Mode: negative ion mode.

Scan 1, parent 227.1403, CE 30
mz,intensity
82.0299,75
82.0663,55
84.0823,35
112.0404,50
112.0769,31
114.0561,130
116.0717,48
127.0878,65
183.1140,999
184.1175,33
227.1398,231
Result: The ion is C11H19N2O3-. (p = 0.99). RT = 3.2 min.
Fragment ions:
- 82.0299 C4H4NO-
- 82.0663 C5H8N-
- 112.0404 C5H6NO2-
- 114.0561 C5H8NO2-
- 116.0717 C5H10NO2-
- 127.0878 C6H11N2O-
- 183.1140 C9H15N2O2-
- 227.1398 precursor

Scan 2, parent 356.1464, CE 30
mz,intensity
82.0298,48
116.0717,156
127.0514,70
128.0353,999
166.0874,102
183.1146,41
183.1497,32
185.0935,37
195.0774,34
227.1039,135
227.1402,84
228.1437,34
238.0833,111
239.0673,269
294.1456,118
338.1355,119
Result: C15H22N3O7-; most likely C15H23N3O7 as [M-H]-. No structure assigned. (p = 0.99). RT = 3.2 min.
Fragment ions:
- 82.0298 C4H4NO-
- 116.0717 C5H10NO2-
- 127.0514 C5H7N2O2-
- 128.0353 C5H6NO3-
- 166.0874 C9H12NO2-
- 183.1146 C9H15N2O2-
- 227.1039 C10H15N2O4-
- 227.1402 C11H19N2O3-
- 238.0833 C10H12N3O4-
- 239.0673 C10H11N2O5-
- 294.1456 C14H20N3O4-
- 338.1355 C15H20N3O6-
Structure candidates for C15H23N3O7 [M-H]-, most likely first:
- 0.10 CC(C)C(NC(=O)C(CCC(=O)O)NC(=O)C1CCC(=O)N1)C(=O)O (in silico)
- 0.90 not listed

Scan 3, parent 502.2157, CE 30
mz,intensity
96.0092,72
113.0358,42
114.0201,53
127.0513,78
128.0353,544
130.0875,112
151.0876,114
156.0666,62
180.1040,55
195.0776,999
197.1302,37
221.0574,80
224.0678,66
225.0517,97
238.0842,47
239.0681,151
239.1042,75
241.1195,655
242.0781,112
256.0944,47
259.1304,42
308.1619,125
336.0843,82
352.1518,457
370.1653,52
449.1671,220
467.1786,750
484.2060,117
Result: C20H32N5O10-; most likely C20H33N5O10 as [M-H]-. No structure assigned. Likely class: Polypeptides. (p = 1.00). RT = 3.2 min.
Fragment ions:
- 96.0092 C4H2NO2-
- 113.0358 C4H5N2O2-
- 114.0201 C4H4NO3-
- 127.0513 C5H7N2O2-
- 128.0353 C5H6NO3-
- 130.0875 C6H12NO2-
- 151.0876 C8H11N2O-
- 156.0666 C7H10NO3-
- 180.1040 C10H14NO2-
- 195.0776 C9H11N2O3-
- 221.0574 C10H9N2O4-
- 224.0678 C9H10N3O4-
- 225.0517 C9H9N2O5-
- 238.0842 C10H12N3O4-
- 239.0681 C10H11N2O5-
- 239.1042 C11H15N2O4-
- 241.1195 C11H17N2O4-
- 242.0781 C9H12N3O5-
- 256.0944 C10H14N3O5-
- 259.1304 C11H19N2O5-
- 308.1619 C15H22N3O4-
- 352.1518 C16H22N3O6-
- 449.1671 C20H25N4O8-
- 467.1786 C20H27N4O9-
- 484.2060 C20H30N5O9-

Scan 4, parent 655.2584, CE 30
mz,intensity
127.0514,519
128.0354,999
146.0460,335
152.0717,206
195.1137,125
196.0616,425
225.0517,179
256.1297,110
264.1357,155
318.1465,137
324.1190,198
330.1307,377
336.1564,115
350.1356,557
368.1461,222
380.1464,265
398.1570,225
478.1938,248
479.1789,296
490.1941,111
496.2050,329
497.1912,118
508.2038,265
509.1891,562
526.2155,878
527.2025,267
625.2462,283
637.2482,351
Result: C27H39N6O13-; most likely C27H40N6O13 as [M-H]-. No structure assigned. (p = 0.97). RT = 3.2 min.
Fragment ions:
- 127.0514 C5H7N2O2-
- 128.0354 C5H6NO3-
- 146.0460 C5H8NO4-
- 152.0717 C8H10NO2-
- 195.1137 C10H15N2O2-
- 196.0616 C9H10NO4-
- 225.0517 C9H9N2O5-
- 256.1297 C11H18N3O4-
- 264.1357 C13H18N3O3-
- 318.1465 C16H20N3O4-
- 324.1190 C12H16N6O5-•
- 330.1307 C13H20N3O7-
- 336.1564 C16H22N3O5-
- 350.1356 C16H20N3O6-
- 368.1461 C16H22N3O7-
- 380.1464 C17H22N3O7-
- 398.1570 C17H24N3O8-
- 479.1789 C21H27N4O9-
- 509.1891 C22H29N4O10-
- 526.2155 C22H32N5O10-
- 527.2025 C25H29N5O8-•
- 625.2462 C26H37N6O12-
- 637.2482 C27H37N6O12-
Structure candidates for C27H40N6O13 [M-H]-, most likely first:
- 0.13 CC(C)C(NC(=O)C(CC(=O)O)NC(=O)C1CCC(=O)N1)C(=O)N1CCCC1C(=O)NC(CO)C(=O)NC(CCC(=O)O)C(=O)O (in silico)
- 0.87 not listed

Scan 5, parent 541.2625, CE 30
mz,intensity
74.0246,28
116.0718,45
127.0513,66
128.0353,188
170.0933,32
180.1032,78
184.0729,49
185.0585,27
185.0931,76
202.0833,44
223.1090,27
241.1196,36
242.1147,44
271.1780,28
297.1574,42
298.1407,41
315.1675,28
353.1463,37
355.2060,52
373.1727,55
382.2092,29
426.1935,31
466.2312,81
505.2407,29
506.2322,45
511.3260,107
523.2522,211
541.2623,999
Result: The ion is C23H37N6O9-. Likely class: Polypeptides. (p = 0.96). RT = 3.2 min.
Fragment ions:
- 74.0246 C2H4NO2-
- 116.0718 C5H10NO2-
- 127.0513 C5H7N2O2-
- 128.0353 C5H6NO3-
- 170.0933 C7H12N3O2-
- 180.1032 C10H14NO2-
- 184.0729 C7H10N3O3-
- 185.0585 C8H5N6-
- 185.0931 C8H13N2O3-
- 202.0833 C7H12N3O4-
- 223.1090 C11H15N2O3-
- 241.1196 C11H17N2O4-
- 242.1147 C10H16N3O4-
- 271.1780 C12H23N4O3-
- 297.1574 C13H21N4O4-
- 298.1407 C13H20N3O5-
- 315.1675 C13H23N4O5-
- 353.1463 C15H21N4O6-
- 373.1727 C15H25N4O7-
- 466.2312 C21H32N5O7-
- 505.2407 C23H33N6O7-
- 523.2522 C23H35N6O8-
- 541.2623 precursor

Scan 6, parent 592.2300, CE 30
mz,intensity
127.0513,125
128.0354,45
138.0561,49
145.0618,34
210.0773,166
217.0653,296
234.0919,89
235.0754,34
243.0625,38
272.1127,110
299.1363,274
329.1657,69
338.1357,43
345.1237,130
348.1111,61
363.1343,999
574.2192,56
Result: C23H38N5O11S-; most likely C23H39N5O11S as [M-H]-. No structure assigned. (p = 0.98). RT = 3.2 min.
Fragment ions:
- 127.0513 C5H7N2O2-
- 128.0354 C5H6NO3-
- 138.0561 C7H8NO2-
- 210.0773 C10H12NO4-
- 272.1127 C10H16N4O5-•
- 299.1363 C12H19N4O5-
- 338.1357 C15H20N3O6-
- 345.1237 C13H21N4O5S-
- 574.2192 C23H36N5O10S-

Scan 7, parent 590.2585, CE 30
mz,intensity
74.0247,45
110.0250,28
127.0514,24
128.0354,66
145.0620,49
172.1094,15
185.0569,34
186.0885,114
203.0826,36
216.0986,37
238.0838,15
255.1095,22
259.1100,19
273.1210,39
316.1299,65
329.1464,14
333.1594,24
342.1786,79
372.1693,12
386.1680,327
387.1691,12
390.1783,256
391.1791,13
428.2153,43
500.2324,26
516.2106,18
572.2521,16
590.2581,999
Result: C26H36N7O9-; most likely C26H37N7O9 as [M-H]-. No structure assigned. (p = 0.94). RT = 3.2 min.
Fragment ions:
- 74.0247 C2H4NO2-
- 110.0250 C5H4NO2-
- 127.0514 C5H7N2O2-
- 128.0354 C5H6NO3-
- 145.0620 C5H9N2O3-
- 172.1094 C7H14N3O2-
- 185.0569 C7H9N2O4-
- 186.0885 C7H12N3O3-
- 203.0826 C11H11N2O2-
- 216.0986 C8H14N3O4-
- 273.1210 C10H17N4O5-
- 316.1299 C16H18N3O4-
- 329.1464 C13H21N4O6-
- 342.1786 C14H24N5O5-
- 386.1680 C15H24N5O7-
- 390.1783 C18H24N5O5-
- 428.2153 C18H30N5O7-
- 516.2106 C24H30N5O8-
- 590.2581 precursor

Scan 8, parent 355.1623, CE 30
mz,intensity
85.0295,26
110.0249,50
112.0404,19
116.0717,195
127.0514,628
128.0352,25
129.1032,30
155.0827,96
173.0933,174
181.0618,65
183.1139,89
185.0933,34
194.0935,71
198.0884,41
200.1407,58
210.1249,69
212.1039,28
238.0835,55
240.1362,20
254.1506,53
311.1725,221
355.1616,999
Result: The ion is C15H23N4O6-. May be an in-source fragment. (p = 1.00). RT = 3.2 min.
Fragment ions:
- 85.0295 C4H5O2-
- 110.0249 C5H4NO2-
- 116.0717 C5H10NO2-
- 127.0514 C5H7N2O2-
- 129.1032 C6H13N2O-
- 155.0827 C7H11N2O2-
- 173.0933 C7H13N2O3-
- 181.0618 C8H9N2O3-
- 183.1139 C9H15N2O2-
- 185.0933 C8H13N2O3-
- 194.0935 C9H12N3O2-
- 198.0884 C8H12N3O3-
- 200.1407 C9H18N3O2-
- 210.1249 C10H16N3O2-
- 212.1039 C9H14N3O3-
- 238.0835 C10H12N3O4-
- 254.1506 C12H20N3O3-
- 311.1725 C14H23N4O4-
- 355.1616 precursor

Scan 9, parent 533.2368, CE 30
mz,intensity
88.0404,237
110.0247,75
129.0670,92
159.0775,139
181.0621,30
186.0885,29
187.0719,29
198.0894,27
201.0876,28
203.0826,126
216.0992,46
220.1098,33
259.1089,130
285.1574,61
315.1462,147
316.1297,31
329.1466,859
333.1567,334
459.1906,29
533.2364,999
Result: C24H33N6O8-; most likely C24H34N6O8 as [M-H]-. No structure assigned. (p = 0.96). RT = 3.2 min.
Fragment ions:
- 88.0404 C3H6NO2-
- 110.0247 C5H4NO2-
- 129.0670 C5H9N2O2-
- 159.0775 C6H11N2O3-
- 203.0826 C11H11N2O2-
- 216.0992 C8H14N3O4-
- 259.1089 C14H15N2O3-
- 285.1574 C12H21N4O4-
- 315.1462 C16H19N4O3-
- 329.1466 C13H21N4O6-
- 333.1567 C16H21N4O4-
- 533.2364 precursor
Structure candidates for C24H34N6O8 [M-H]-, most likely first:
- 0.17 CC(NC(=O)C(C)NC(=O)CNC(=O)C1CC(O)CN1C(=O)C(Cc1ccccc1)NC(=O)CN)C(=O)O (in silico)
- 0.83 not listed

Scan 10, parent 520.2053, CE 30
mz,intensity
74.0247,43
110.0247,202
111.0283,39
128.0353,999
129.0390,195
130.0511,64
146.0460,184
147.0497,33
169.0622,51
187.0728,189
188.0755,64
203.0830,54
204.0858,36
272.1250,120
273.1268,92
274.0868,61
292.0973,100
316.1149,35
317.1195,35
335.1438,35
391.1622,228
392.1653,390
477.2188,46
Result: The ion is C23H30N5O9-. (p = 0.98). RT = 3.2 min.
Fragment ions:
- 74.0247 C2H4NO2-
- 110.0247 C5H4NO2-
- 128.0353 C5H6NO3-
- 130.0511 C5H8NO3-
- 146.0460 C5H8NO4-
- 169.0622 C7H9N2O3-
- 187.0728 C7H11N2O4-
- 203.0830 C11H11N2O2-
- 272.1250 C11H18N3O5-
- 274.0868 C18H12NO2-
- 292.0973 C18H14NO3-
- 391.1622 C18H23N4O6-

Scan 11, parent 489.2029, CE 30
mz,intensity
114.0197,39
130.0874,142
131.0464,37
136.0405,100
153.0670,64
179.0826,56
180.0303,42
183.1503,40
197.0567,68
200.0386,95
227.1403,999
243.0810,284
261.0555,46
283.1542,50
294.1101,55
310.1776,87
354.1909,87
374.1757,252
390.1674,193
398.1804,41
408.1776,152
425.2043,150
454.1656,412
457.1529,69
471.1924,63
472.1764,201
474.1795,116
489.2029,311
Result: C20H33N4O8S-; most likely C20H34N4O8S as [M-H]-. No structure assigned. (p = 0.99). RT = 3.2 min.
Fragment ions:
- 130.0874 C6H12NO2-
- 136.0405 C7H6NO2-
- 153.0670 C7H9N2O2-
- 179.0826 C9H11N2O2-
- 180.0303 C8H6NO4-
- 183.1503 C10H19N2O-
- 197.0567 C8H9N2O4-
- 200.0386 C8H10NO3S-
- 227.1403 C11H19N2O3-
- 283.1542 C15H23O5-
- 294.1101 C13H16N3O5-
- 310.1776 C15H24N3O4-
- 374.1757 C16H28N3O5S-
- 390.1674 C19H24N3O6-
- 408.1776 C19H26N3O7-
- 425.2043 C19H29N4O7-
- 454.1656 C20H28N3O7S-
- 471.1924 C20H31N4O7S-
- 472.1764 C20H30N3O8S-
- 474.1795 C19H30N4O8S-•
- 489.2029 precursor

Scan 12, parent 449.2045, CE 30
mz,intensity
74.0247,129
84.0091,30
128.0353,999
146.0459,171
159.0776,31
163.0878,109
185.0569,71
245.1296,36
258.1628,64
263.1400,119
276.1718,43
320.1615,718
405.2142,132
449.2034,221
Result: The ion is C21H29N4O7-. (p = 0.99). RT = 3.2 min.
Fragment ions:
- 74.0247 C2H4NO2-
- 128.0353 C5H6NO3-
- 146.0459 C5H8NO4-
- 163.0878 C9H11N2O-
- 185.0569 C7H9N2O4-
- 263.1400 C14H19N2O3-
- 276.1718 C15H22N3O2-
- 320.1615 C16H22N3O4-
- 405.2142 C20H29N4O5-
- 449.2034 precursor

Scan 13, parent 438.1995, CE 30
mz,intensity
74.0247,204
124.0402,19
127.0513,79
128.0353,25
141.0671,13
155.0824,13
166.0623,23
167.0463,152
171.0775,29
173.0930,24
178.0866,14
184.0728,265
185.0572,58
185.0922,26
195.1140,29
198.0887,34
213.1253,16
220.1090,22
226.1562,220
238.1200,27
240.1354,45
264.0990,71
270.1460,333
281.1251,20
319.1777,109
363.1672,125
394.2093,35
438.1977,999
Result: C19H28N5O7-; most likely C19H29N5O7 as [M-H]-. No structure assigned. (p = 0.99). RT = 3.2 min.
Fragment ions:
- 74.0247 C2H4NO2-
- 124.0402 C6H6NO2-
- 127.0513 C5H7N2O2-
- 128.0353 C5H6NO3-
- 141.0671 C6H9N2O2-
- 166.0623 C7H8N3O2-
- 167.0463 C7H7N2O3-
- 171.0775 C7H11N2O3-
- 173.0930 C7H13N2O3-
- 178.0866 C10H12NO2-
- 184.0728 C7H10N3O3-
- 185.0572 C7H9N2O4-
- 195.1140 C10H15N2O2-
- 198.0887 C8H12N3O3-
- 213.1253 C10H17N2O3-
- 220.1090 C11H14N3O2-
- 226.1562 C11H20N3O2-
- 238.1200 C11H16N3O3-
- 240.1354 C11H18N3O3-
- 264.0990 C12H14N3O4-
- 270.1460 C12H20N3O4-
- 281.1251 C12H17N4O4-
- 319.1777 C16H23N4O3-
- 363.1672 C17H23N4O5-
- 394.2093 C18H28N5O5-
- 438.1977 precursor
Structure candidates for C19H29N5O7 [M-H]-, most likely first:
- 0.12 CC(C)C(NC(=O)C1CCCN1C(=O)CNC(=O)C1CCC(=O)N1)C(=O)NCC(=O)O (in silico)
- 0.88 not listed

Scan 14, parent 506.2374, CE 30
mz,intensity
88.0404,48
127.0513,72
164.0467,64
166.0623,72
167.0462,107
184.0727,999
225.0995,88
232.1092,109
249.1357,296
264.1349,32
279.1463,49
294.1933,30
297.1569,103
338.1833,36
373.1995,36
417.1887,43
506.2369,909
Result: C22H32N7O7-; most likely C22H33N7O7 as [M-H]-. No structure assigned. (p = 0.99). RT = 3.2 min.
Fragment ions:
- 88.0404 C3H6NO2-
- 127.0513 C5H7N2O2-
- 164.0467 C7H6N3O2-
- 166.0623 C7H8N3O2-
- 167.0462 C7H7N2O3-
- 184.0727 C7H10N3O3-
- 225.0995 C9H13N4O3-
- 232.1092 C12H14N3O2-
- 249.1357 C12H17N4O2-
- 279.1463 C13H19N4O3-
- 297.1569 C13H21N4O4-
- 417.1887 C19H25N6O5-
- 506.2369 precursor
Structure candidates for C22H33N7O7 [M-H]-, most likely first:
- 0.12 CC(C)CC(NC(=O)CNC(=O)C1CCC(=O)N1)C(=O)NC(Cc1cnc[nH]1)C(=O)NC(C)C(=O)O (in silico)
- 0.03 CCC(C)C(NC(=O)CNC(=O)C1CCC(=O)N1)C(=O)NC(Cc1cnc[nH]1)C(=O)NC(C)C(=O)O (in silico)
- 0.85 not listed

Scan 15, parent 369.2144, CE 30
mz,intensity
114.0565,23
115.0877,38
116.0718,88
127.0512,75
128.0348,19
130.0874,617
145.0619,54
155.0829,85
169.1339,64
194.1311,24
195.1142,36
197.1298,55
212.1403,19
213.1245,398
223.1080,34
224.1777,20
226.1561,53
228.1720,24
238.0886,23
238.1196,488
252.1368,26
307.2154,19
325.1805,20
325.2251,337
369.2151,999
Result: The ion is C17H29N4O5-. (p = 0.98). RT = 3.2 min.
Fragment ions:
- 115.0877 C5H11N2O-
- 116.0718 C5H10NO2-
- 127.0512 C5H7N2O2-
- 130.0874 C6H12NO2-
- 145.0619 C5H9N2O3-
- 155.0829 C7H11N2O2-
- 169.1339 C9H17N2O-
- 195.1142 C10H15N2O2-
- 197.1298 C10H17N2O2-
- 213.1245 C10H17N2O3-
- 223.1080 C11H15N2O3-
- 226.1561 C11H20N3O2-
- 238.1196 C11H16N3O3-
- 325.2251 C16H29N4O3-
- 369.2151 precursor

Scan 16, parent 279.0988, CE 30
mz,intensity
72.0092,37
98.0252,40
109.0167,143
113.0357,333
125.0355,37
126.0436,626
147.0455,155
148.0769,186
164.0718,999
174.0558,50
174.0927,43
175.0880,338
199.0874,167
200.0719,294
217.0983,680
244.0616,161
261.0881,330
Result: [M-H]-, C13H16N2O5, NC(CC(=O)O)C(=O)NC(Cc1ccccc1)C(=O)O, Asp-Phe [level 2]. RT = 3.2 min.
Fragment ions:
- 72.0092 C2H2NO2-
- 98.0252 C4H4NO2-
- 109.0167 C5H3NO2-•
- 113.0357 C4H5N2O2-
- 125.0355 C5H5N2O2-
- 126.0436 C5H6N2O2-•
- 147.0455 C9H7O2-
- 148.0769 C9H10NO-
- 164.0718 C9H10NO2-
- 174.0558 C10H8NO2-
- 174.0927 C11H12NO-
- 175.0880 C10H11N2O-
- 199.0874 C12H11N2O-
- 200.0719 C12H10NO2-
- 217.0983 C12H13N2O2-
- 244.0616 C13H10NO4-
- 261.0881 C13H13N2O4-

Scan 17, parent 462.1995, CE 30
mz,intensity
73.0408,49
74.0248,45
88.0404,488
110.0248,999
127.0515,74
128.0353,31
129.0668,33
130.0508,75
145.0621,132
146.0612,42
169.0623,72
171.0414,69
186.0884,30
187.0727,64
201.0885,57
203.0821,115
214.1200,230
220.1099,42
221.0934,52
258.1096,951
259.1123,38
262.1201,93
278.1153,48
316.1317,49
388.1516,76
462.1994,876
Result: C21H28N5O7-; most likely C21H29N5O7 as [M-H]-. No structure assigned. (p = 0.99). RT = 3.2 min.
Fragment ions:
- 73.0408 C2H5N2O-
- 74.0248 C2H4NO2-
- 88.0404 C3H6NO2-
- 110.0248 C5H4NO2-
- 127.0515 C5H7N2O2-
- 130.0508 C5H8NO3-
- 145.0621 C5H9N2O3-
- 146.0612 C9H8NO-
- 169.0623 C7H9N2O3-
- 171.0414 C6H7N2O4-
- 187.0727 C7H11N2O4-
- 201.0885 C8H13N2O4-
- 203.0821 C11H11N2O2-
- 214.1200 C9H16N3O3-
- 220.1099 C11H14N3O2-
- 221.0934 C11H13N2O3-
- 258.1096 C10H16N3O5-
- 262.1201 C13H16N3O3-
- 278.1153 C13H16N3O4-
- 388.1516 C19H22N3O6-
- 462.1994 precursor
Structure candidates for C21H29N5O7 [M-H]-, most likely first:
- 0.21 CC(NC(=O)CNC(=O)C1CC(O)CN1C(=O)C(Cc1ccccc1)NC(=O)CN)C(=O)O (in silico)
- 0.79 not listed

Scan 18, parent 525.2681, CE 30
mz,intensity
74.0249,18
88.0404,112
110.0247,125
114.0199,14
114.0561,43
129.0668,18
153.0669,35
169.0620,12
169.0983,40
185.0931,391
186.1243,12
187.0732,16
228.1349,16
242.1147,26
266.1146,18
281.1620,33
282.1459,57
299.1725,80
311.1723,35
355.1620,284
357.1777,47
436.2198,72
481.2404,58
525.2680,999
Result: C23H37N6O8-; most likely C23H38N6O8 as [M-H]-. No structure assigned. (p = 0.98). RT = 3.2 min.
Fragment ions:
- 74.0249 C2H4NO2-
- 88.0404 C3H6NO2-
- 110.0247 C5H4NO2-
- 114.0561 C5H8NO2-
- 129.0668 C5H9N2O2-
- 153.0669 C7H9N2O2-
- 169.0983 C8H13N2O2-
- 185.0931 C8H13N2O3-
- 228.1349 C10H18N3O3-
- 242.1147 C10H16N3O4-
- 266.1146 C12H16N3O4-
- 281.1620 C13H21N4O3-
- 282.1459 C13H20N3O4-
- 299.1725 C13H23N4O4-
- 311.1723 C14H23N4O4-
- 355.1620 C15H23N4O6-
- 357.1777 C15H25N4O6-
- 436.2198 C20H30N5O6-
- 481.2404 C21H33N6O7-
- 525.2680 precursor

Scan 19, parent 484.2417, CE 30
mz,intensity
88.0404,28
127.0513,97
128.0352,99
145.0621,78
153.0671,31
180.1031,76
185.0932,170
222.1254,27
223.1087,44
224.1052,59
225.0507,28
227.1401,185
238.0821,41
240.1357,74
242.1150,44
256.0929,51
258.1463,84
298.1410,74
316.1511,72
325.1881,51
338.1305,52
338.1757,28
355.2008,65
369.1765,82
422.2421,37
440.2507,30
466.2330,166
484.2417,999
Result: C21H34N5O8-; most likely C21H35N5O8 as [M-H]-. No structure assigned. (p = 0.99). RT = 3.2 min.
Fragment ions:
- 88.0404 C3H6NO2-
- 127.0513 C5H7N2O2-
- 128.0352 C5H6NO3-
- 145.0621 C5H9N2O3-
- 153.0671 C7H9N2O2-
- 180.1031 C10H14NO2-
- 185.0932 C8H13N2O3-
- 222.1254 C11H16N3O2-
- 223.1087 C11H15N2O3-
- 224.1052 C12H16O4-•
- 227.1401 C11H19N2O3-
- 240.1357 C11H18N3O3-
- 242.1150 C10H16N3O4-
- 258.1463 C11H20N3O4-
- 298.1410 C13H20N3O5-
- 316.1511 C13H22N3O6-
- 325.1881 C15H25N4O4-
- 338.1757 C19H22N4O2-•
- 422.2421 C20H32N5O5-
- 440.2507 C20H34N5O6-
- 484.2417 precursor

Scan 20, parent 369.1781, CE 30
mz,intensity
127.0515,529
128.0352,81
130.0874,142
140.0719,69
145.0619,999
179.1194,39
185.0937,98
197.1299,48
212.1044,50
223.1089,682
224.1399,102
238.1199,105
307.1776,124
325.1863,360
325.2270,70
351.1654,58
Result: The ion is C16H25N4O6-. (p = 1.00). RT = 3.2 min.
Fragment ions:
- 127.0515 C5H7N2O2-
- 128.0352 C5H6NO3-
- 130.0874 C6H12NO2-
- 140.0719 C7H10NO2-
- 145.0619 C5H9N2O3-
- 185.0937 C8H13N2O3-
- 197.1299 C10H17N2O2-
- 212.1044 C9H14N3O3-
- 223.1089 C11H15N2O3-
- 224.1399 C11H18N3O2-
- 238.1199 C11H16N3O3-
- 307.1776 C15H23N4O3-

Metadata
Organism or sample type: Lacticaseibacillus casei
Acquired on: Thermo Orbitrap Exploris 120
Study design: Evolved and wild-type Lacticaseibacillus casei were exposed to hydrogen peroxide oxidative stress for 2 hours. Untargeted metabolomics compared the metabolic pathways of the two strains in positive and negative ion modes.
Genotype: wild type
Treatment: hydrogen peroxide oxidative stress
Time: 2 hours
Material: bacterial cells
Dose: 1.5 mM
Method: negative ion mode, reversed phase
Medium: MRS
Title: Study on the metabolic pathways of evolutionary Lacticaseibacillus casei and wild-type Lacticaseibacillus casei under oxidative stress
